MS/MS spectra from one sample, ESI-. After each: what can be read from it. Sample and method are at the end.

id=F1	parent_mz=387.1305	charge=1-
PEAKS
59.0127 / 80 C2H3O2-
71.0126 / 29 C3H3O2-
89.0234 / 41 C3H5O3-
101.0243 / 18 C4H5O3-
113.0233 / 18 C5H5O3-
119.0353 / 14
137.0255 / 13
153.0186 / 96 C7H5O4-
163.1123 / 21 C11H15O-
168.0422 / 100 C8H8O4-•
179.0576 / 14
183.0658 / 76 C9H11O4-
193.0528 / 13
341.1094 / 74
$$$$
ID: C17H23O10-; most likely C17H24O10 as [M-H]-. No structure assigned. Eluted at 5.4 min. Energy setting: 40.

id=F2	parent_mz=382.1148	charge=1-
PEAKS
59.0126 / 11 C2H3O2-
71.0127 / 6 C3H3O2-
75.0076 / 14 C2H3O3-
87.0076 / 13 C3H3O3-
130.0652 / 6 C9H8N-
132.0445 / 24 C8H6NO-
158.0604 / 97 C10H8NO-
202.0506 / 41
214.1202 / 15
220.0618 / 9
237.0617 / 8
249.0614 / 12 C12H11NO5-•
300.9943 / 6
382.1130 / 100 C17H20NO9- precursor
$$$$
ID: C17H20NO9-; most likely C17H21NO9 as [M-H]-. No structure assigned. Eluted at 5.4 min. Energy setting: 40.
Ranked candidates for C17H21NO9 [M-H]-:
- O=C(O)C(Cc1c[nH]c2ccc(O)cc12)OC1OC(CO)C(O)C(O)C1O (in silico): 9%
- O=C(O)C(CC1C(=O)Nc2ccccc21)OC1OC(CO)C(O)C(O)C1O (in silico): 3%
- none of these: 88%

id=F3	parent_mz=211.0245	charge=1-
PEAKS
108.0206 / 47 C6H4O2-•
116.9947 / 4
123.0441 / 13 C7H7O2- (loss of C2O4)
146.9865 / 5
152.0107 / 100 C7H4O4-•
167.0342 / 18 C8H7O4- (loss of CO2)
170.9872 / 8
171.0056 / 4
179.0344 / 5
190.9937 / 6
196.0011 / 9
211.0239 / 86 C9H7O6- precursor
$$$$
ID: The ion is C9H7O6-. Likely class: Benzene and substituted derivatives. Eluted at 5.4 min. Energy setting: 40.

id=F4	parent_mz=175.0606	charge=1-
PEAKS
85.0647 / 33 C5H9O- (loss of C2H2O4)
113.0597 / 35 C6H9O2- (loss of CH2O3)
115.0389 / 96 C5H7O3- (loss of C2H4O2)
118.9651 / 19
131.0703 / 8 C6H11O3- (loss of CO2)
146.9602 / 62
154.9924 / 6
157.0497 / 13 C7H9O4- (loss of H2O)
175.0604 / 100 C7H11O5- precursor
$$$$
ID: The ion is C7H11O5-. Eluted at 5.4 min. Energy setting: 40.

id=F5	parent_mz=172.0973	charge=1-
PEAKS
128.1071 / 7 C7H14NO- (loss of CO2)
130.0864 / 100 C6H12NO2- (loss of C2H2O)
172.0972 / 37 C8H14NO3- precursor
$$$$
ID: C8H14NO3-; most likely C8H15NO3 as [M-H]-. No structure assigned. Likely class: Carboxylic acids and derivatives. Eluted at 5.5 min. Energy setting: 40.
Ranked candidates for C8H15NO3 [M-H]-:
- N-acetyl-l-leucine, CC(=O)NC(CC(C)C)C(=O)O: 31%
- N-Acetyl-allo-isoleucine, CCC(C)C(NC(C)=O)C(=O)O: 7%
- N-acetyl-d-norleucine, CCCCC(NC(C)=O)C(=O)O: 4%
- none of these: 58%

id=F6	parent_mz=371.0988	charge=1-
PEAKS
59.0126 / 12 C2H3O2-
71.0127 / 9 C3H3O2-
75.0076 / 11 C2H3O3-
85.0283 / 12 C4H5O2-
87.0078 / 4 C3H3O3-
89.0233 / 4 C3H5O3-
95.0129 / 4 C5H3O2-
99.0076 / 7 C4H3O3-
113.0233 / 18 C5H5O3-
121.0284 / 79 C7H5O2-
231.0507 / 5
249.0616 / 62
371.0985 / 100 C16H19O10- precursor
$$$$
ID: [M-H]-, C16H20O10, O=C(OCC(O)COC1OC(C(=O)O)C(O)C(O)C1O)c1ccccc1, 6-(3-benzoyloxy-2-hydroxypropoxy)-3,4,5-trihydroxyoxane-2-carboxylic acid [level 2] No standard was run, so an isomer is possible. Eluted at 5.5 min. Energy setting: 40.

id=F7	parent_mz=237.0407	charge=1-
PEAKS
96.9590 / 11
132.9897 / 7
134.0363 / 78 C8H6O2-•
137.0234 / 12 C7H5O3-
149.0599 / 13 C9H9O2- (loss of C2O4)
149.0963 / 23
152.9960 / 12
173.0024 / 6
178.0265 / 45 C9H6O4-•
193.0499 / 13 C10H9O4- (loss of CO2)
197.0052 / 6
216.9933 / 14
222.0168 / 10
237.0400 / 100 C11H9O6- precursor
$$$$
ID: C11H9O6-; most likely C11H10O6 as [M-H]-. No structure assigned. Eluted at 5.6 min. Energy setting: 40.

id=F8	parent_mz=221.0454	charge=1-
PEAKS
104.9947 / 5
134.0364 / 5
154.9918 / 21
162.0314 / 100 C9H6O3-•
177.0550 / 13 C10H9O3- (loss of CO2)
180.9909 / 6
192.9897 / 4
200.9968 / 6
206.0219 / 7
221.0449 / 46 C11H9O5- precursor
$$$$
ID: C11H9O5-; most likely C11H10O5 as [M-H]-. No structure assigned. Eluted at 5.6 min. Energy setting: 40.

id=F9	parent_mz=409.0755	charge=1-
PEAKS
59.0127 / 14 C2H3O2-
71.0127 / 13 C3H3O2-
73.0283 / 20 C3H5O2-
85.0283 / 18 C4H5O2-
93.0334 / 41 C6H5O-
113.0234 / 8 C5H5O3-
137.0234 / 100 C7H5O3-
193.0506 / 9
217.1448 / 9
249.0619 / 53
303.2171 / 11
347.2456 / 11
379.0783 / 12
409.0768 / 89 C16H18NaO11- precursor
$$$$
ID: The ion is C16H18NaO11-. Another ion of the same compound would help confirm this. Eluted at 5.6 min. Energy setting: 40.

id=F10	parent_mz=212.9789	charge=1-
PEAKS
116.9948 / 6
144.9899 / 11
164.9962 / 10
168.9887 / 100 C3F7- (loss of CO2)
172.9851 / 8
173.0026 / 5
192.9907 / 23
193.0098 / 7
$$$$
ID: C4HF7O2, seen as [M-H]-; assigned to PFBA, O=C(O)C(F)(F)C(F)(F)C(F)(F)F. Eluted at 5.6 min. Energy setting: 40.
Ranked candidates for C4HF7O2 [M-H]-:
- PFBA, O=C(O)C(F)(F)C(F)(F)C(F)(F)F: 91%
- none of these: 9%

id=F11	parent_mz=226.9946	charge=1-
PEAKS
59.0126 / 13
92.9947 / 36 C3F3-
116.9947 / 10 C5F3-
140.9949 / 13 C4HF4O- (loss of CHF3O)
142.9917 / 94 C4F5- (loss of CH2F2O2)
159.0057 / 11
162.9981 / 100 C4HF6- (loss of CHFO2)
166.9928 / 14 C3HF6O- (loss of C2HFO)
178.9924 / 29 C4HF6O- (loss of CHFO)
181.0087 / 13
187.0000 / 22
206.9900 / 33
207.0091 / 19
226.9970 / 43
$$$$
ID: The ion is C5H2F7O2-. Eluted at 5.6 min. Energy setting: 40.

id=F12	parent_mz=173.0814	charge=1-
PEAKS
83.0491 / 8 C5H7O- (loss of C3H6O3)
104.9947 / 8
111.0804 / 100 C7H11O- (loss of CH2O3)
129.0912 / 10 C7H13O2- (loss of CO2)
132.9897 / 9
152.9959 / 15
173.0813 / 80 C8H13O4- precursor
$$$$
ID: C8H13O4-; most likely C8H14O4 as [M-H]-. No structure assigned. Likely class: Fatty Acyls. Eluted at 5.7 min. Energy setting: 40.
Ranked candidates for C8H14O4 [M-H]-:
- Suberic acid, O=C(O)CCCCCCC(=O)O: 43%
- none of these: 57%

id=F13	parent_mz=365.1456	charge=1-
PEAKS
59.0127 / 12 C2H3O2-
71.0127 / 10 C3H3O2-
75.0075 / 10 C2H3O3-
85.0282 / 10 C4H5O2-
99.0076 / 7 C4H3O3-
113.0233 / 17 C5H5O3-
115.0753 / 75 C6H11O2-
173.0014 / 6
200.9971 / 10
221.0026 / 14
241.0122 / 10
249.0617 / 13
261.0190 / 6
365.1435 / 100 C15H25O10- precursor
$$$$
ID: The ion is C15H25O10-. Eluted at 5.8 min. Energy setting: 40.

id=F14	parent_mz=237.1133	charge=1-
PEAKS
149.0963 / 100 C10H13O- (loss of C3H4O3)
216.9891 / 8
237.1131 / 10 C13H17O4- precursor
$$$$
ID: C13H17O4-; most likely C13H18O4 as [M-H]-. No structure assigned. Eluted at 5.8 min. Energy setting: 40.
Ranked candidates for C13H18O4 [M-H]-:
- C=CC=CC1(C)CC(C(=O)CC(C)O)C(=O)O1: 12%
- none of these: 88%

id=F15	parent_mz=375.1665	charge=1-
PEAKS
57.0334 / 29 C3H5O-
59.0127 / 33 C2H3O2-
71.0127 / 18 C3H3O2-
73.0284 / 19 C3H5O2-
89.0241 / 15 C3H5O3-
145.0877 / 13
151.1120 / 61 C10H15O-
169.1225 / 16 C10H17O2-
195.1021 / 100 C11H15O3-
195.1375 / 30 C12H19O2-
202.9950 / 15
239.1288 / 91
307.1198 / 40
307.1552 / 20
$$$$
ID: The ion is C17H27O9-. Eluted at 5.8 min. Energy setting: 40.

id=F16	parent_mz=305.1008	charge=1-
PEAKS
149.0962 / 100 C10H13O-
154.9917 / 5
220.9833 / 4
237.1130 / 33
244.9806 / 4
264.9865 / 4
305.1007 / 12 C14H18NaO6- precursor
$$$$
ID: C14H18NaO6-; most likely C13H18O4 as [M-H+HCOONa]-. No structure assigned. Another ion of the same compound would help confirm this. Eluted at 5.8 min. Energy setting: 40.

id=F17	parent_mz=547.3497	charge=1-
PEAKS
59.0126 / 100 C2H3O2-
71.0126 / 15 C3H3O2-
73.0287 / 7 C3H5O2-
85.0289 / 6 C4H5O2-
89.0232 / 14 C3H5O3-
101.0232 / 12 C4H5O3-
113.0232 / 20 C5H5O3-
119.0345 / 7 C4H7O4-
161.0442 / 11 C6H9O5-
179.0571 / 8
216.7862 / 16
487.3271 / 43
505.3364 / 14 C26H49O9- (loss of C2H2O)
547.3518 / 6
$$$$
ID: The ion is C28H51O10-. Eluted at 6.2 min. Energy setting: 40.

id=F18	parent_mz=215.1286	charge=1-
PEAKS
116.9946 / 10
128.9947 / 9
153.1276 / 34 C10H17O- (loss of CH2O3)
166.9920 / 18
175.0000 / 2
186.9980 / 2
194.9871 / 26
197.1178 / 51 C11H17O3- (loss of H2O)
215.1284 / 100 C11H19O4- precursor
$$$$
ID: C11H19O4-; most likely C11H20O4 as [M-H]-. No structure assigned. Likely class: Fatty Acyls. Eluted at 6.2 min. Energy setting: 40.
Ranked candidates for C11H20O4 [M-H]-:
- Undecanedioic acid, O=C(O)CCCCCCCCCC(=O)O: 29%
- none of these: 71%

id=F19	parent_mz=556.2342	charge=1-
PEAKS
74.0242 / 5 C2H4NO2-
99.0559 / 5 C4H7N2O-
128.0341 / 27 C5H6NO3-
143.0453 / 37 C5H7N2O3-
179.0475 / 7
210.0902 / 4
215.1239 / 37
251.1111 / 55 C10H19O7-
254.0820 / 12
272.0891 / 100 C7H18N3O6S-
283.1377 / 61 C11H23O8-
300.9743 / 8 C9H5N2O8S-
301.0087 / 6
556.2303 / 19 C25H38N3O9S- precursor
$$$$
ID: The ion is C25H38N3O9S-. Eluted at 6.2 min. Energy setting: 40.

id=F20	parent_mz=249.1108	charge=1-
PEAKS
112.9845 / 100 C2H2NaO4-
116.9946 / 6
178.9921 / 4
182.9869 / 5
223.1315 / 9
228.9887 / 25
249.1109 / 23 C12H18NaO4- precursor
$$$$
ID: C12H18NaO4-; most likely C12H20O4 as [M+Na-2H]-. No structure assigned. Another ion of the same compound would help confirm this. Eluted at 6.3 min. Energy setting: 40.

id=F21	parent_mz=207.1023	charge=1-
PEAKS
81.0334 / 2 C5H5O-
92.9946 / 1
109.0284 / 8 C6H5O2- (loss of C6H10O)
122.0362 / 4 C7H6O2-•
140.9946 / 1
150.0314 / 6 C8H6O3-•
166.9944 / 2
177.0550 / 7 C10H9O3- (loss of C2H6)
178.9944 / 1
179.1070 / 9 C11H15O2- (loss of CO)
187.0013 / 2
191.0709 / 2 C11H11O3- (loss of CH4)
192.0786 / 9 C11H12O3-•
207.1022 / 100 C12H15O3- precursor
$$$$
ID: The ion is C12H15O3-. Eluted at 6.4 min. Energy setting: 40.

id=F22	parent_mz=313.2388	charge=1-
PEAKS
91.0208 / 5
125.0963 / 3 C8H13O-
127.1116 / 4 C8H15O-
129.0910 / 3 C7H13O2-
155.1067 / 2 C9H15O2-
165.0910 / 2 C10H13O2-
171.1017 / 5 C9H15O3-
183.1381 / 5 C11H19O2-
199.0964 / 2 C10H15O4-
201.1126 / 34 C10H17O4-
215.9620 / 2
277.2174 / 4
295.2281 / 5
313.2383 / 100 C18H33O4- precursor
$$$$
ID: C18H34O4, seen as [M-H]-: FA 18:1;O2. Compound class: fatty acid. Eluted at 7.3 min. Energy setting: 40.

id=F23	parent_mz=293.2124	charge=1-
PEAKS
57.0334 / 2 C3H5O-
59.0129 / 1 C2H3O2-
89.0233 / 1
96.9593 / 1
113.0961 / 8 C7H13O-
125.0963 / 1
139.1129 / 1
149.0978 / 1
167.1071 / 1 C10H15O2-
185.1176 / 4
195.1377 / 2 C12H19O2- (loss of C6H10O)
197.1198 / 1
249.2216 / 2 C17H29O- (loss of CO2)
293.2124 / 100 C18H29O3- precursor
$$$$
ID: Level 3: C18H30O3 | [M-H]- | FA 18:3;O or isomer. Eluted at 7.8 min. Energy setting: 40.

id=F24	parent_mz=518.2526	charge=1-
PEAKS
60.0160 / 4
78.9579 / 61 O3P-
96.9691 / 5 H2O4P-
152.9950 / 100 C3H6O5P-
200.2175 / 4
216.9968 / 5
301.0016 / 24
431.2212 / 52
518.2552 / 8
$$$$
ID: [M-H]- of LPS 18:3, C24H42NO9P. Eluted at 8.4 min. Energy setting: 40.

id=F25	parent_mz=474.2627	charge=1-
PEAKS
78.9578 / 35 O3P-
140.0110 / 7 C2H7NO4P-
152.9949 / 7 C3H6O5P-
171.0053 / 5 C3H8O6P-
196.0376 / 12 C5H11NO5P-
277.2172 / 100
474.2625 / 82 C23H41NO7P- precursor
$$$$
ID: Lipid: LPE 18:3 (C23H42NO7P, [M-H]-). Eluted at 8.4 min. Energy setting: 40.

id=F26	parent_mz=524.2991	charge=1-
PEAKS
78.9582 / 16 O3P-
182.0742 / 10
224.0725 / 15
238.2526 / 10 C16H32N-
239.2016 / 100
300.9971 / 76
464.2774 / 91
$$$$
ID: Fragments are those of a lysophosphatidylcholine. Mass fits LPC 15:1, C23H46NO7P, as [M+HCOO]-. The chain is known only by its carbons and double bonds. Eluted at 8.5 min. Energy setting: 40.

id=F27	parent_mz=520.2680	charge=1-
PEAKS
78.9579 / 30 O3P-
96.9695 / 4 H2O4P-
112.9846 / 15
152.9949 / 100 C3H6O5P-
171.0077 / 5
216.1649 / 6
216.1919 / 7
248.9611 / 7
433.2365 / 29
520.2672 / 14 C24H43NO9P- precursor
$$$$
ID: C24H43NO9P-; most likely C24H44NO9P as [M-H]-. No structure assigned. Likely class: Glycerophospholipids. Eluted at 8.7 min. Energy setting: 40.

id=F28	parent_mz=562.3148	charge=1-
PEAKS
78.9578 / 13 O3P-
214.9195 / 21
224.0690 / 8 C14H10NO2-
277.2174 / 76
502.2941 / 100
$$$$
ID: [M+HCOO]- of LPC 18:3, C26H48NO7P (rule-based lipid annotation). Eluted at 8.8 min. Energy setting: 40.

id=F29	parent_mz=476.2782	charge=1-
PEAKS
78.9579 / 16 O3P-
140.0107 / 5 C2H7NO4P-
196.0376 / 11 C5H11NO5P-
279.2329 / 100
476.2784 / 65 C23H43NO7P- precursor
$$$$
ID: [M-H]- of LPE 18:2, C23H44NO7P (rule-based lipid annotation). Eluted at 8.9 min. Energy setting: 40.

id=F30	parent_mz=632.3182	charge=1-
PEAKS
68.9973 / 4 C3HO2-
70.9028 / 4
80.9720 / 5
112.9845 / 100 C2H2NaO4-
152.1136 / 5
300.9896 / 40
578.5632 / 5
$$$$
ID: The ion is C28H52NNaO11P-. Another ion of the same compound would help confirm this. Eluted at 8.9 min. Energy setting: 40.

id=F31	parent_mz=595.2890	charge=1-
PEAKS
78.9579 / 33 O3P-
96.9684 / 8 H2O4P-
152.9950 / 39 C3H6O5P-
241.0117 / 24
279.2329 / 49
300.9715 / 4
301.0148 / 2
315.0474 / 5
415.2267 / 3
595.2895 / 100 C27H48O12P- precursor
$$$$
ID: Lipid: LPI 18:2 (C27H49O12P, [M-H]-). The chain is known only by its carbons and double bonds. Eluted at 9.2 min. Energy setting: 40.

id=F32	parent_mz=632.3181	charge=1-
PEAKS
91.9466 / 6
98.8572 / 6
112.9845 / 100 C2H2NaO4-
155.8158 / 7
183.9028 / 5
214.8940 / 10
214.9190 / 63
301.0037 / 15
400.6924 / 5
406.1921 / 6
$$$$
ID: The ion is C28H52NNaO11P-. Another ion of the same compound would help confirm this. Eluted at 9.3 min. Energy setting: 40.

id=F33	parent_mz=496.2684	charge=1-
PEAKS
78.9579 / 45 O3P-
96.9687 / 6 H2O4P-
152.9950 / 100 C3H6O5P-
300.9833 / 12
409.2361 / 49
496.2678 / 19 C22H43NO9P- precursor
$$$$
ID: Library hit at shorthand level: LPS 16:0 | C22H44NO9P | [M-H]-. Eluted at 9.3 min. Energy setting: 40.

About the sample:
Species: Triticum aestivum
Instrument: Thermo Q Exactive HF-X Orbitrap
Study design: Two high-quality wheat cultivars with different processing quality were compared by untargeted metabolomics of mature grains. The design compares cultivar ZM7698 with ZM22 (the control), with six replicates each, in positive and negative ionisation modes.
Extract: 80% methanol
Method: negative polarity, C18
Material: grain
Strain: Zhengmai 7698
Sample: cultivar: ZM7698
Dataset: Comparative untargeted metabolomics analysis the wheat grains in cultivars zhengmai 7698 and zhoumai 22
